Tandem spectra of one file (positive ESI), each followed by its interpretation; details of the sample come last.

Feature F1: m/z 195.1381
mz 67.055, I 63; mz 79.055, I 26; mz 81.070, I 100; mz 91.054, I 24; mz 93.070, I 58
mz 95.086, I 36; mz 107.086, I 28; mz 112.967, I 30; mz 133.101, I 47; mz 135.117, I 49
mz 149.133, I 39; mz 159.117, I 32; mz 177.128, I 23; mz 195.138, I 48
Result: Ion formula C12H19O2+; adduct and structure open. RT 8.2 min.
Assigned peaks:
  67.055 C5H7+ loss of C7H12O2
  79.055 C6H7+ loss of C6H12O2
  81.070 C6H9+ loss of C6H10O2
  91.054 C7H7+ loss of C5H12O2
  93.070 C7H9+ loss of C5H10O2
  95.086 C7H11+ loss of C5H8O2
  107.086 C8H11+ loss of C4H8O2
  133.101 C10H13+ loss of C2H6O2
  135.117 C10H15+ loss of C2H4O2
  149.133 C11H17+ loss of CH2O2
  159.117 C12H15+ loss of 2 H2O
  177.128 C12H17O+ loss of H2O
  195.138 precursor

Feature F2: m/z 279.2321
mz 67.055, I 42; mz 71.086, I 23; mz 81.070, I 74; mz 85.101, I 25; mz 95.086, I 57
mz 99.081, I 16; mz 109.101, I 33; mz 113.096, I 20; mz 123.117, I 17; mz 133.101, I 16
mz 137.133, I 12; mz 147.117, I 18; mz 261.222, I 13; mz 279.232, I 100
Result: Ion formula C18H31O2+; adduct and structure open. Likely class: Fatty Acyls. RT 10.4 min.
Assigned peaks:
  67.055 C5H7+
  71.086 C5H11+
  81.070 C6H9+ loss of C12H22O2
  85.101 C6H13+ loss of C12H18O2
  95.086 C7H11+ loss of C11H20O2
  99.081 C6H11O+ loss of C12H20O
  109.101 C8H13+ loss of C10H18O2
  113.096 C7H13O+ loss of C11H18O
  123.117 C9H15+ loss of C9H16O2
  133.101 C10H13+ loss of C8H18O2
  137.133 C10H17+ loss of C8H14O2
  147.117 C11H15+ loss of C7H16O2
  261.222 C18H29O+ loss of H2O
  279.232 precursor

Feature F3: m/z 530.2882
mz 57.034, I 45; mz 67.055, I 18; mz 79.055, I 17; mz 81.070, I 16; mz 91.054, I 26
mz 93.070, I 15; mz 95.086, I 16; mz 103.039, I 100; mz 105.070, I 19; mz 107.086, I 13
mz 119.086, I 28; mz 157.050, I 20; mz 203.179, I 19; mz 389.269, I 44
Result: Ion formula C26H45NO8P+; adduct and structure open. RT 10.9 min.
Assigned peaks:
  57.034 C3H5O+
  67.055 C5H7+
  79.055 C6H7+
  81.070 C6H9+
  91.054 C7H7+
  93.070 C7H9+
  95.086 C7H11+
  103.039 C4H7O3+
  105.070 C8H9+
  107.086 C8H11+
  119.086 C9H11+
  157.050 C7H9O4+
  203.179 C15H23+
  389.269 C24H37O4+ loss of C2H8NO4P

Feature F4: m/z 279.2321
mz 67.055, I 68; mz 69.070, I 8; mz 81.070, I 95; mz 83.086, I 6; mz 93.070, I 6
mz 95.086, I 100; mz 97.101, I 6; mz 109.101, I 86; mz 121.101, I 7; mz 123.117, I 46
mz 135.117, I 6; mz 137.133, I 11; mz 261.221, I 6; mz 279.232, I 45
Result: Ion formula C18H31O2+; adduct and structure open. RT 10.9 min.
Assigned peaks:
  67.055 C5H7+
  69.070 C5H9+
  81.070 C6H9+ loss of C12H22O2
  83.086 C6H11+ loss of C12H20O2
  93.070 C7H9+ loss of C11H22O2
  95.086 C7H11+ loss of C11H20O2
  97.101 C7H13+ loss of C11H18O2
  109.101 C8H13+ loss of C10H18O2
  121.101 C9H13+ loss of C9H18O2
  123.117 C9H15+ loss of C9H16O2
  135.117 C10H15+ loss of C8H16O2
  137.133 C10H17+ loss of C8H14O2
  261.221 C18H29O+ loss of H2O
  279.232 precursor

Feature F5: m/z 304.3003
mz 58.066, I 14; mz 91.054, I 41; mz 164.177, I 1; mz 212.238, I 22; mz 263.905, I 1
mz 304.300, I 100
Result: [M]+ of C21H38N: Benzododecinium, CCCCCCCCCCCC[N+](C)(C)Cc1ccccc1, or an isomer much like it. RT 9.8 min.
Assigned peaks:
  58.066 C3H8N+
  91.054 C7H7+
  212.238 C14H30N+ loss of C7H8
  304.300 precursor
Possible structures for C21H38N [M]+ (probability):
  Benzododecinium, CCCCCCCCCCCC[N+](C)(C)Cc1ccccc1 0.97
  other 0.03

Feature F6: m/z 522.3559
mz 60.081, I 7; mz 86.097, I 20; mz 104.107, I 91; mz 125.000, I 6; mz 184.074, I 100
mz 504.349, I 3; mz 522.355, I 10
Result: Fragments are those of a lysophosphatidylcholine. Mass fits LPC 18:1, C26H52NO7P, as [M+H]+. RT 11.1 min.
Assigned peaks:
  60.081 C3H10N+
  86.097 C5H12N+
  104.107 C5H14NO+
  125.000 C2H6O4P+
  184.074 C5H15NO4P+
  522.355 precursor

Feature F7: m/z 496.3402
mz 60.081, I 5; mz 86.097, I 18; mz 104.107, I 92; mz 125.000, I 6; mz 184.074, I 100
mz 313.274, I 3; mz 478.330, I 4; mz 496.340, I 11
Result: Lipid: LPC 16:0 (C24H50NO7P, [M+H]+). RT 11.0 min.
Assigned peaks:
  60.081 C3H10N+
  86.097 C5H12N+
  104.107 C5H14NO+
  125.000 C2H6O4P+
  184.074 C5H15NO4P+
  478.330 C24H49NO6P+ loss of H2O
  496.340 precursor

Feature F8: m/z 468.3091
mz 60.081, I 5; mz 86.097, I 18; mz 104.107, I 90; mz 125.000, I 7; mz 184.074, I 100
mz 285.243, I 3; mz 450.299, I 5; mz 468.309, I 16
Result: Lipid: LPC 14:0 (C22H46NO7P, [M+H]+). RT 10.4 min.
Assigned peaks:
  60.081 C3H10N+
  86.097 C5H12N+
  104.107 C5H14NO+
  125.000 C2H6O4P+
  184.074 C5H15NO4P+
  450.299 C22H45NO6P+ loss of H2O
  468.309 precursor

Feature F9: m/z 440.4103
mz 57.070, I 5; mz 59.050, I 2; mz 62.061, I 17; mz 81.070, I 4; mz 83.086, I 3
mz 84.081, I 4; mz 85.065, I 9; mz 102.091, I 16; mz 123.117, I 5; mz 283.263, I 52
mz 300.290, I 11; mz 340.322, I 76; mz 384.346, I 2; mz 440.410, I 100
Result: Ion C27H54NO3+, likely [M+H]+ of C27H53NO3; structure open. Likely class: Fatty Acyls. RT 10.6 min.
Assigned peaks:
  57.070 C4H9+
  62.061 C2H8NO+
  81.070 C6H9+
  84.081 C5H10N+
  85.065 C5H9O+
  102.091 C5H12NO+
  123.117 C9H15+
  283.263 C18H35O2+ loss of C9H19NO
  300.290 C18H38NO2+ loss of C9H16O
  340.322 C21H42NO2+ loss of C6H12O
  440.410 precursor
Possible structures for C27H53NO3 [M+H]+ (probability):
  CCCCCCCCCCCCCCCC(=O)OCCN1C(C)(C)CC(O)CC1(C)C (in silico) 0.20
  other 0.80

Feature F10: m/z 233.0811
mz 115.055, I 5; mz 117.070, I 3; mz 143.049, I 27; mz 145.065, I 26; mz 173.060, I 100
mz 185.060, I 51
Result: Ion formula C13H13O4+; adduct and structure open. RT 10.5 min.
Assigned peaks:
  115.055 C9H7+ loss of C4H6O4
  143.049 C10H7O+ loss of C3H6O3
  145.065 C10H9O+ loss of C3H4O3
  173.060 C11H9O2+ loss of C2H4O2
  185.060 C12H9O2+ loss of CH4O2
Possible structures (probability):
  O=C1CC2Cc3cc4c(cc3CC2O1)OCO4 as [M+H]+ 0.10
  O=C1CCC(C=Cc2ccc3c(c2)OCO3)O1 as [M+H]+ (in silico) 0.09
  Samin, OC1OCC2C(c3ccc4c(c3)OCO4)OCC12 as [M+H-H2O]+ 0.05
  5-(1,3-benzodioxol-5-yl)-3-methylpenta-2,4-dienoic acid, CC(C=Cc1ccc2c(c1)OCO2)=CC(=O)O as [M+H]+ 0.04
  other 0.72

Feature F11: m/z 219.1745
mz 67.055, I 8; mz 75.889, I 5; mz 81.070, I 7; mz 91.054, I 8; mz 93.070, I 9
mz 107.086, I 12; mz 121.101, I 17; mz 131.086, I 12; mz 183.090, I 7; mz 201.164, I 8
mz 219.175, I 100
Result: Ion formula C15H23O+; adduct and structure open. RT 11.0 min.
Assigned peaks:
  67.055 C5H7+ loss of C10H16O
  81.070 C6H9+ loss of C9H14O
  91.054 C7H7+ loss of C8H16O
  93.070 C7H9+ loss of C8H14O
  107.086 C8H11+ loss of C7H12O
  121.101 C9H13+ loss of C6H10O
  131.086 C10H11+ loss of C5H12O
  201.164 C15H21+ loss of H2O
  219.175 precursor

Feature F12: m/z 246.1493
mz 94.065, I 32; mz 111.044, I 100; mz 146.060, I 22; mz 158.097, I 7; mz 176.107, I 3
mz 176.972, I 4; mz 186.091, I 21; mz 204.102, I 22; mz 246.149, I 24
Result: Ion C15H20NO2+, likely [M+H]+ of C15H19NO2; structure open. RT 10.1 min.
Assigned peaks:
  94.065 C6H8N+ loss of C9H12O2
  111.044 C6H7O2+ loss of C9H13N
  146.060 C9H8NO+ loss of C6H12O
  158.097 C11H12N+ loss of C4H8O2
  186.091 C12H12NO+ loss of C3H8O
  204.102 C12H14NO2+ loss of C3H6
  246.149 precursor

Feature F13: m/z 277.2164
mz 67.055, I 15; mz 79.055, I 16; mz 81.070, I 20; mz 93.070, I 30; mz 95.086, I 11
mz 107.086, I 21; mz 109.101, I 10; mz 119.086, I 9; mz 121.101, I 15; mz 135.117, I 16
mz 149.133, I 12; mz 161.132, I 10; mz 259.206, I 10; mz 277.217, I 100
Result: Ion formula C18H29O2+; adduct and structure open. RT 10.4 min.
Assigned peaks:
  67.055 C5H7+
  79.055 C6H7+ loss of C12H22O2
  81.070 C6H9+ loss of C12H20O2
  93.070 C7H9+ loss of C11H20O2
  95.086 C7H11+ loss of C11H18O2
  107.086 C8H11+ loss of C10H18O2
  109.101 C8H13+ loss of C10H16O2
  119.086 C9H11+ loss of C9H18O2
  121.101 C9H13+ loss of C9H16O2
  135.117 C10H15+ loss of C8H14O2
  149.133 C11H17+ loss of C7H12O2
  161.132 C12H17+ loss of C6H12O2
  259.206 C18H27O+ loss of H2O
  277.217 precursor

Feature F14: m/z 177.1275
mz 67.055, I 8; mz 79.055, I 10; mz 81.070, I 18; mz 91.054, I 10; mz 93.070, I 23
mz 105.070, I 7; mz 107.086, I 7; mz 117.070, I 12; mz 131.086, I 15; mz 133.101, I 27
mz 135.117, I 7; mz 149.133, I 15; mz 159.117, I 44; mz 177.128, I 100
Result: Ion formula C12H17O+; adduct and structure open. RT 8.2 min.
Assigned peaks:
  67.055 C5H7+ loss of C7H10O
  79.055 C6H7+ loss of C6H10O
  81.070 C6H9+ loss of C6H8O
  91.054 C7H7+ loss of C5H10O
  93.070 C7H9+ loss of C5H8O
  105.070 C8H9+ loss of C4H8O
  107.086 C8H11+ loss of C4H6O
  117.070 C9H9+ loss of C3H8O
  131.086 C10H11+ loss of C2H6O
  133.101 C10H13+ loss of C2H4O
  135.117 C10H15+ loss of C2H2O
  149.133 C11H17+ loss of CO
  159.117 C12H15+ loss of H2O
  177.128 precursor

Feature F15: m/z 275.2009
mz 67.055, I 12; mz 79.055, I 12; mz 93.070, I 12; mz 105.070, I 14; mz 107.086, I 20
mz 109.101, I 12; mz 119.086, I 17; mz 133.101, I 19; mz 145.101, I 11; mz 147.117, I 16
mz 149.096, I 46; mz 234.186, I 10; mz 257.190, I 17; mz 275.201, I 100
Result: Ion formula C18H27O2+; adduct and structure open. RT 11.0 min.
Assigned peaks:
  67.055 C5H7+
  79.055 C6H7+ loss of C12H20O2
  93.070 C7H9+ loss of C11H18O2
  105.070 C8H9+ loss of C10H18O2
  107.086 C8H11+ loss of C10H16O2
  109.101 C8H13+ loss of C10H14O2
  119.086 C9H11+ loss of C9H16O2
  133.101 C10H13+ loss of C8H14O2
  145.101 C11H13+ loss of C7H14O2
  147.117 C11H15+ loss of C7H12O2
  149.096 C10H13O+ loss of C8H14O
  257.190 C18H25O+ loss of H2O
  275.201 precursor

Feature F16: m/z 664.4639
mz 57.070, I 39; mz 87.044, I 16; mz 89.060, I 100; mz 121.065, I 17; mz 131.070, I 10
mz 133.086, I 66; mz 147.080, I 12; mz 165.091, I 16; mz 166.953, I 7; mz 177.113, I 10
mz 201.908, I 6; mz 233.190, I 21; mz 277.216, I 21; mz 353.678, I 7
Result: Ion C34H66NO11+, likely [M+NH4]+ of C34H62O11; structure open. RT 11.1 min.
Assigned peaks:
  57.070 C4H9+
  87.044 C4H7O2+
  89.060 C4H9O2+
  121.065 C8H9O+
  131.070 C6H11O3+
  133.086 C6H13O3+
  147.080 C10H11O+
  165.091 C10H13O2+
  177.113 C8H17O4+
  233.190 C16H25O+
  277.216 C18H29O2+
Possible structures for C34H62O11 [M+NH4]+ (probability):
  Oxtoxynol-10, CC(C)(C)CC(C)(C)c1ccc(OCCOCCOCCOCCOCCOCCOCCOCCOCCOCCO)cc1 0.48
  CCCCCCCCc1ccc(OCCOCCOCCOCCOCCOCCOCCOCCOCCOCCO)cc1 0.10
  other 0.42

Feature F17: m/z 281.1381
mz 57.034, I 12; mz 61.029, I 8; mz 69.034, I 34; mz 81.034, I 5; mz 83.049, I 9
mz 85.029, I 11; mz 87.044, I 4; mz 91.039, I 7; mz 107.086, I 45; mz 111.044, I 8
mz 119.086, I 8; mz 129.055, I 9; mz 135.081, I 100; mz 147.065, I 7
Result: Ion formula C15H21O5+; adduct and structure open. RT 10.3 min.
Assigned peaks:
  57.034 C3H5O+
  61.029 C2H5O2+
  69.034 C4H5O+
  81.034 C5H5O+
  83.049 C5H7O+ loss of C10H14O4
  85.029 C4H5O2+ loss of C11H16O3
  91.039 C3H7O3+ loss of C12H14O2
  107.086 C8H11+ loss of C7H10O5
  111.044 C6H7O2+ loss of C9H14O3
  119.086 C9H11+ loss of C6H10O5
  129.055 C6H9O3+ loss of C9H12O2
  135.081 C9H11O+ loss of C6H10O4
  147.065 C6H11O4+ loss of C9H10O
Possible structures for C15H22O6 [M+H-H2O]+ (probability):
  Cc1ccc(C2OC(CO)C(O)C(C(O)CO)O2)cc1C 0.27
  Cc1ccc(C2OCC(O)C(C(O)C(O)CO)O2)cc1C 0.09
  Cc1ccc(C2OCC(O)C(C(O)C(O)CO)O2)c(C)c1 0.07
  other 0.57

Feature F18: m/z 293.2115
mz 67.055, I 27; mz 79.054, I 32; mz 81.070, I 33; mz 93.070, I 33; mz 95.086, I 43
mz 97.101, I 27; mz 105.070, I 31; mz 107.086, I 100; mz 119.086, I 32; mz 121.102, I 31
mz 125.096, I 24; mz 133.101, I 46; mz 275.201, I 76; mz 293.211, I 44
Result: Ion formula C18H29O3+; adduct and structure open. RT 10.0 min.
Assigned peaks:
  67.055 C5H7+
  79.054 C6H7+
  81.070 C6H9+
  93.070 C7H9+
  95.086 C7H11+ loss of C11H18O3
  97.101 C7H13+ loss of C11H16O3
  105.070 C8H9+ loss of C10H20O3
  107.086 C8H11+ loss of C10H18O3
  119.086 C9H11+ loss of C9H18O3
  121.102 C9H13+ loss of C9H16O3
  125.096 C8H13O+ loss of C10H16O2
  133.101 C10H13+ loss of C8H16O3
  275.201 C18H27O2+ loss of H2O
  293.211 precursor

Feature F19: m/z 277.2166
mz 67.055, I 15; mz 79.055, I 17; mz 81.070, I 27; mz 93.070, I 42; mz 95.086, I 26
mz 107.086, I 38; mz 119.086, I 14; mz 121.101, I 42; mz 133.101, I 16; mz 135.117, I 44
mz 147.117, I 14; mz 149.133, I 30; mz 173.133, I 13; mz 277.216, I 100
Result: Ion formula C18H29O2+; adduct and structure open. RT 9.8 min.
Assigned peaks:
  67.055 C5H7+
  79.055 C6H7+ loss of C12H22O2
  81.070 C6H9+ loss of C12H20O2
  93.070 C7H9+ loss of C11H20O2
  95.086 C7H11+ loss of C11H18O2
  107.086 C8H11+ loss of C10H18O2
  119.086 C9H11+ loss of C9H18O2
  121.101 C9H13+ loss of C9H16O2
  133.101 C10H13+ loss of C8H16O2
  135.117 C10H15+ loss of C8H14O2
  147.117 C11H15+ loss of C7H14O2
  149.133 C11H17+ loss of C7H12O2
  173.133 C13H17+ loss of C5H12O2
  277.216 precursor

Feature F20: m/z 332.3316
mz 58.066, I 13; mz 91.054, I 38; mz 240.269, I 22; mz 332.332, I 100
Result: [M]+ of C23H42N: Benzyl-dimethyl-tetradecylammonium, CCCCCCCCCCCCCC[N+](C)(C)Cc1ccccc1, or an isomer much like it. RT 10.5 min.
Assigned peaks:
  58.066 C3H8N+
  91.054 C7H7+
  240.269 C16H34N+ loss of C7H8
  332.332 precursor
Possible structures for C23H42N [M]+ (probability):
  Benzyl-dimethyl-tetradecylammonium, CCCCCCCCCCCCCC[N+](C)(C)Cc1ccccc1 0.97
  other 0.03

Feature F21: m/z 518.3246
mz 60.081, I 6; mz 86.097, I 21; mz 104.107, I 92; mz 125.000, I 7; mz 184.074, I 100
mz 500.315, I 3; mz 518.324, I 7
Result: Level 3: LPC 18:3 | C26H48NO7P | [M+H]+. The chain is known only by its carbons and double bonds. RT 10.5 min.
Assigned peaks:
  60.081 C3H10N+
  86.097 C5H12N+
  104.107 C5H14NO+
  125.000 C2H6O4P+
  184.074 C5H15NO4P+
  518.324 precursor

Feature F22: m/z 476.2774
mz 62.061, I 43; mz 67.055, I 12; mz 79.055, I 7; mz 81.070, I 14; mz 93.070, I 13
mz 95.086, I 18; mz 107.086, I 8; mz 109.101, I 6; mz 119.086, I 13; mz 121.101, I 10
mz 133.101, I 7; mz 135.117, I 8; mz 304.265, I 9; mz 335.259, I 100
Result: Fragments are those of a lysophosphatidylethanolamine. Mass fits LPE 18:3, C23H42NO7P, as [M+H]+. The chain is known only by its carbons and double bonds. RT 10.5 min.
Assigned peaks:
  62.061 C2H8NO+
  67.055 C5H7+
  79.055 C6H7+
  81.070 C6H9+
  93.070 C7H9+
  95.086 C7H11+
  107.086 C8H11+
  109.101 C8H13+
  119.086 C9H11+
  121.101 C9H13+
  133.101 C10H13+
  135.117 C10H15+
  335.259 C21H35O3+ loss of C2H8NO4P

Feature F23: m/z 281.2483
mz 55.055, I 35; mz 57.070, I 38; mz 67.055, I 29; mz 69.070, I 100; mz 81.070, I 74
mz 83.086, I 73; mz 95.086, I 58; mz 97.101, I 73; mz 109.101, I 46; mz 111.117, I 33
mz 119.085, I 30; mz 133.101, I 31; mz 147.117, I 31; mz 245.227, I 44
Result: Ion formula C18H33O2+; adduct and structure open. RT 10.8 min.
Assigned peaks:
  55.055 C4H7+
  57.070 C4H9+
  67.055 C5H7+
  69.070 C5H9+
  81.070 C6H9+
  83.086 C6H11+ loss of C12H22O2
  95.086 C7H11+ loss of C11H22O2
  97.101 C7H13+ loss of C11H20O2
  109.101 C8H13+ loss of C10H20O2
  111.117 C8H15+ loss of C10H18O2
  119.085 C9H11+ loss of C9H22O2
  133.101 C10H13+ loss of C8H20O2
  147.117 C11H15+ loss of C7H18O2
  245.227 C18H29+ loss of 2 H2O

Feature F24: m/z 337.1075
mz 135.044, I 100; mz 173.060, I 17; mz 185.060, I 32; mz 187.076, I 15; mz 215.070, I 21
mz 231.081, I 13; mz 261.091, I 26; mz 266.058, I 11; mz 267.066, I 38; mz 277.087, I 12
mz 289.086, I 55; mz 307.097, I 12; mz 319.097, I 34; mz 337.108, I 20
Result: [M+H-H2O]+ of Sesamin (C20H18O6); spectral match. c1cc2c(cc1C1OCC3C(c4ccc5c(c4)OCO5)OCC13)OCO2. RT 10.5 min.
Assigned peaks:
  135.044 C8H7O2+
  173.060 C11H9O2+ loss of C9H8O3
  185.060 C12H9O2+ loss of C8H8O3
  187.076 C12H11O2+ loss of C8H6O3
  215.070 C13H11O3+ loss of C7H6O2
  231.081 C17H11O+ loss of C3H6O4
  261.091 C18H13O2+ loss of C2H4O3
  266.058 C16H10O4+•
  267.066 C16H11O4+ loss of C4H6O
  277.087 C18H13O3+ loss of C2H4O2
  289.086 C19H13O3+ loss of CH4O2
  307.097 C19H15O4+ loss of CH2O
  319.097 C20H15O4+ loss of H2O
  337.108 precursor

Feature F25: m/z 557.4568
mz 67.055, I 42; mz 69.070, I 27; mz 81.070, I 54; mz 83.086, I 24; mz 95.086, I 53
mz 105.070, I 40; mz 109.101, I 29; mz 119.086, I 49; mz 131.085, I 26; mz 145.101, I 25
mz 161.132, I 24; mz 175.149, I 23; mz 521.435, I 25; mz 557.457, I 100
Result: Ion formula C36H61O4+; adduct and structure open. RT 11.1 min.
Assigned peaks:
  67.055 C5H7+
  69.070 C5H9+
  81.070 C6H9+
  83.086 C6H11+
  95.086 C7H11+
  105.070 C8H9+
  109.101 C8H13+
  119.086 C9H11+
  131.085 C10H11+
  145.101 C11H13+
  161.132 C12H17+
  175.149 C13H19+
  521.435 C36H57O2+ loss of 2 H2O
  557.457 precursor

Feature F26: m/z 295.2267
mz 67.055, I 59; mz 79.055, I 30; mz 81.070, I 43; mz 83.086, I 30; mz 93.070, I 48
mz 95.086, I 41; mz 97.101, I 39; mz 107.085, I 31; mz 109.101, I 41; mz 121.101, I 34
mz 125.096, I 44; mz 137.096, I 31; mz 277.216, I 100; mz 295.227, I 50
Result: Ion formula C18H31O3+; adduct and structure open. RT 10.4 min.
Assigned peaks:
  67.055 C5H7+
  79.055 C6H7+
  81.070 C6H9+
  83.086 C6H11+
  93.070 C7H9+
  95.086 C7H11+
  97.101 C7H13+ loss of C11H18O3
  107.085 C8H11+ loss of C10H20O3
  109.101 C8H13+ loss of C10H18O3
  121.101 C9H13+ loss of C9H18O3
  125.096 C8H13O+ loss of C10H18O2
  137.096 C9H13O+ loss of C9H18O2
  277.216 C18H29O2+ loss of H2O
  295.227 precursor

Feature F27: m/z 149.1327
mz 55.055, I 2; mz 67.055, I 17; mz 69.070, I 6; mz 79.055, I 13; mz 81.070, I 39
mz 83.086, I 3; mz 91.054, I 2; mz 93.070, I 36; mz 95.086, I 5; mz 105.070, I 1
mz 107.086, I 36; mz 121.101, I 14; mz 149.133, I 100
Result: Ion formula C11H17+; adduct and structure open. RT 8.2 min.
Assigned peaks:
  55.055 C4H7+ loss of C7H10
  67.055 C5H7+ loss of C6H10
  69.070 C5H9+ loss of C6H8
  79.055 C6H7+ loss of C5H10
  81.070 C6H9+ loss of C5H8
  83.086 C6H11+ loss of C5H6
  91.054 C7H7+ loss of C4H10
  93.070 C7H9+ loss of C4H8
  95.086 C7H11+ loss of C4H6
  107.086 C8H11+ loss of C3H6
  121.101 C9H13+ loss of C2H4
  149.133 precursor

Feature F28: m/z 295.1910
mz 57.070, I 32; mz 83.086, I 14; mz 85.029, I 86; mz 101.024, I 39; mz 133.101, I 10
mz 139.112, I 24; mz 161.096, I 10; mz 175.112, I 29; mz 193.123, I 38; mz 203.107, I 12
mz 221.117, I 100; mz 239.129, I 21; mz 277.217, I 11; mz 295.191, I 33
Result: Ion C17H27O4+, likely [M+H]+ of C17H26O4; structure open. RT 10.2 min.
Assigned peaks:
  57.070 C4H9+
  83.086 C6H11+
  85.029 C4H5O2+
  101.024 C4H5O3+ loss of C13H22O
  133.101 C10H13+ loss of C7H14O4
  139.112 C9H15O+ loss of C8H12O3
  161.096 C11H13O+ loss of C6H14O3
  175.112 C12H15O+ loss of C5H12O3
  193.123 C12H17O2+ loss of C5H10O2
  221.117 C13H17O3+ loss of C4H10O
  239.129 C13H19O4+ loss of C4H8
  295.191 precursor

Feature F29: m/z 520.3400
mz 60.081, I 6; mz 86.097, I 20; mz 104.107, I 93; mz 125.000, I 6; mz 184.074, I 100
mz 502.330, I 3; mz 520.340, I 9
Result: LPC 18:2, C26H50NO7P, [M+H]+; lysophosphatidylcholine by its class-specific fragments. Double-bond position and branching are not determined. RT 10.8 min.
Assigned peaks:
  60.081 C3H10N+
  86.097 C5H12N+
  104.107 C5H14NO+
  125.000 C2H6O4P+
  184.074 C5H15NO4P+
  520.340 precursor

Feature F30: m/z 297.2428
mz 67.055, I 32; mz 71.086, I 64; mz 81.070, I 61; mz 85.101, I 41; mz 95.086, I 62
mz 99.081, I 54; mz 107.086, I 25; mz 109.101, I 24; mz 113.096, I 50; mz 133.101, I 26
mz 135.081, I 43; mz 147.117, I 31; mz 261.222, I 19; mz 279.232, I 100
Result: Ion formula C18H33O3+; adduct and structure open. RT 10.3 min.
Assigned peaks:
  67.055 C5H7+
  71.086 C5H11+
  81.070 C6H9+
  85.101 C6H13+
  95.086 C7H11+
  99.081 C6H11O+ loss of C12H22O2
  107.086 C8H11+ loss of C10H22O3
  109.101 C8H13+ loss of C10H20O3
  113.096 C7H13O+ loss of C11H20O2
  133.101 C10H13+ loss of C8H20O3
  135.081 C9H11O+ loss of C9H22O2
  147.117 C11H15+ loss of C7H18O3
  261.222 C18H29O+ loss of 2 H2O
  279.232 C18H31O2+ loss of H2O

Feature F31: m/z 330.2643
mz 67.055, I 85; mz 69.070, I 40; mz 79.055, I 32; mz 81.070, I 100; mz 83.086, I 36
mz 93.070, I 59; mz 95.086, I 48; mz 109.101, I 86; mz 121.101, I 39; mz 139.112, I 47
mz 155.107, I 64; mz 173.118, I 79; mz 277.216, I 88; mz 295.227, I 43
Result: Ion C18H36NO4+, likely [M+NH4]+ of C18H32O4; structure open. RT 10.4 min.
Assigned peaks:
  67.055 C5H7+
  69.070 C5H9+
  79.055 C6H7+
  81.070 C6H9+
  83.086 C6H11+
  93.070 C7H9+
  95.086 C7H11+
  109.101 C8H13+
  121.101 C9H13+
  139.112 C9H15O+ loss of C9H21NO3
  155.107 C9H15O2+ loss of C9H21NO2
  173.118 C9H17O3+ loss of C9H19NO
  277.216 C18H29O2+ loss of 2 H2O + NH3
  295.227 C18H31O3+ loss of H2O + NH3

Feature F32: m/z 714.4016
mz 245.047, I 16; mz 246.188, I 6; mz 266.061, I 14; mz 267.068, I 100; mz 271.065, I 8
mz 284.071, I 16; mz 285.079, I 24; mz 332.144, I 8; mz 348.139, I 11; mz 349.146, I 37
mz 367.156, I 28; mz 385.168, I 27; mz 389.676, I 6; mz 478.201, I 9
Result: Unknown. RT 8.2 min.

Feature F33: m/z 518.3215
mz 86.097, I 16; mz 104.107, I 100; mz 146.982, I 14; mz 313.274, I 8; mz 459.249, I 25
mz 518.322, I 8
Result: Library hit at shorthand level: LPC 16:0 | C24H50NO7P | [M+Na]+. RT 11.0 min.
Assigned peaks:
  86.097 C5H12N+
  104.107 C5H14NO+
  146.982 C2H5NaO4P+
  313.274 C19H37O3+
  459.249 C21H41NaO7P+ loss of C3H9N
  518.322 precursor

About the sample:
Acquired on: Q Exactive
Run details: material: Burger; extract: methanol-water 1:1; method: reverse phase C18, positive ESI, Q Exactive
Title: Burger ingredients common human diet
Accession: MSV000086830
